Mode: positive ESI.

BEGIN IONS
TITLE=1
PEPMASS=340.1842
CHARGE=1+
209.0890 2 C8H14N2NaO3+
239.1370 17 C10H20N2NaO3+
278.1467 2 C12H21N3NaO3+ (loss of C2H6O2)
296.1578 31 C12H23N3NaO4+ (loss of C2H4O)
322.1716 3
340.1844 100 precursor
END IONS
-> Likely formula C14H27N3O5 ([M+Na]+, ion C14H27N3NaO5+). (p = 0.97). Elutes at 107 s.
Structure candidates for C14H27N3O5 [M+Na]+, most likely first: COC(=O)C(CC(C)C)NC(=O)C(C)NC(=O)C(N)C(C)O (in silico): 0.12; CCC(C)C(NC(=O)C(C)NC(=O)C(N)C(C)O)C(=O)OC (in silico): 0.04; none of these: 0.84

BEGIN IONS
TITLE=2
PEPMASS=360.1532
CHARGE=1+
69.0702 3
72.0810 39 C4H10N+
86.0965 100 C5H12N+
102.0548 3
148.0603 12
185.1647 70 C10H21N2O+
213.1595 25 C11H21N2O2+
247.1287 8
360.1523 12 precursor
END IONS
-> Ion C16H21F3N3O3+; neutral C16H20F3N3O3, RDBE 7; structure open. Elutes at 113 s.

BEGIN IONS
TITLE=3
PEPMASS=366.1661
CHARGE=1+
57.9895 3
84.0446 5 C4H6NO+
86.0963 6 C5H12N+
90.0548 6 C3H8NO2+
102.0548 8 C4H8NO2+
120.0808 100 C8H10N+
144.0654 16 C6H10NO3+
162.0761 19 C6H12NO4+
167.0564 4
177.1348 5
184.0608 7 C8H10NO4+
201.0868 12 C8H13N2O4+
219.0970 19 C8H15N2O5+
219.1508 5
249.1248 18
277.1201 8
299.1464 4
END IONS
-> Likely formula C17H23N3O6 ([M+H]+, ion C17H24N3O6+). Likely class: Polypeptides. (p = 0.97). Elutes at 113 s.

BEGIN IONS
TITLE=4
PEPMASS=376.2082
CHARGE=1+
74.0603 7 C3H8NO+
84.0445 10 C4H6NO+
86.0965 20 C5H12N+
101.0710 17 C4H9N2O+
102.0545 3
124.1128 3
142.1226 7 C8H16NO+
143.1178 4 C7H15N2O+
144.0654 20 C6H10NO3+
162.0761 46 C6H12NO4+
183.1307 3
187.1440 100 C9H19N2O2+
215.1386 13 C10H19N2O3+
252.0483 3
373.1632 3
END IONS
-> Likely formula C16H29N3O7 ([M+H]+, ion C16H30N3O7+). (p = 0.99). Elutes at 117 s.

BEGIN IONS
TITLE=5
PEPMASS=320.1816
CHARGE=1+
60.0449 18 C2H6NO+
68.9256 3
70.0654 20 C4H8N+
84.0445 4
86.0965 67 C5H12N+
102.0550 16 C4H8NO2+
116.0707 7 C5H10NO2+
120.0805 11 C8H10N+
129.0656 12 C5H9N2O2+
146.1174 100 C7H16NO2+
147.0767 25 C5H11N2O3+
155.1179 4 C8H15N2O+
173.0921 25 C7H13N2O3+
173.1292 11 C8H17N2O2+
175.0708 22 C6H11N2O4+
183.1135 4 C9H15N2O2+
233.1495 17 C10H21N2O4+ (loss of C3H5NO2)
288.7566 4
307.9967 4
END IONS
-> Likely formula C13H25N3O6 ([M+H]+, ion C13H26N3O6+). Likely class: Polypeptides. (p = 0.96). Elutes at 122 s.
Structure candidates for C13H25N3O6 [M+H]+, most likely first: COC(=O)C(CC(C)C)NC(=O)C(CO)NC(=O)C(N)CO (in silico): 0.19; CCC(C)C(NC(=O)C(CO)NC(=O)C(N)CO)C(=O)OC (in silico): 0.03; none of these: 0.78

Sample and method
Source given for the study: environmental samples
Acquired on: Q Exactive
Preparation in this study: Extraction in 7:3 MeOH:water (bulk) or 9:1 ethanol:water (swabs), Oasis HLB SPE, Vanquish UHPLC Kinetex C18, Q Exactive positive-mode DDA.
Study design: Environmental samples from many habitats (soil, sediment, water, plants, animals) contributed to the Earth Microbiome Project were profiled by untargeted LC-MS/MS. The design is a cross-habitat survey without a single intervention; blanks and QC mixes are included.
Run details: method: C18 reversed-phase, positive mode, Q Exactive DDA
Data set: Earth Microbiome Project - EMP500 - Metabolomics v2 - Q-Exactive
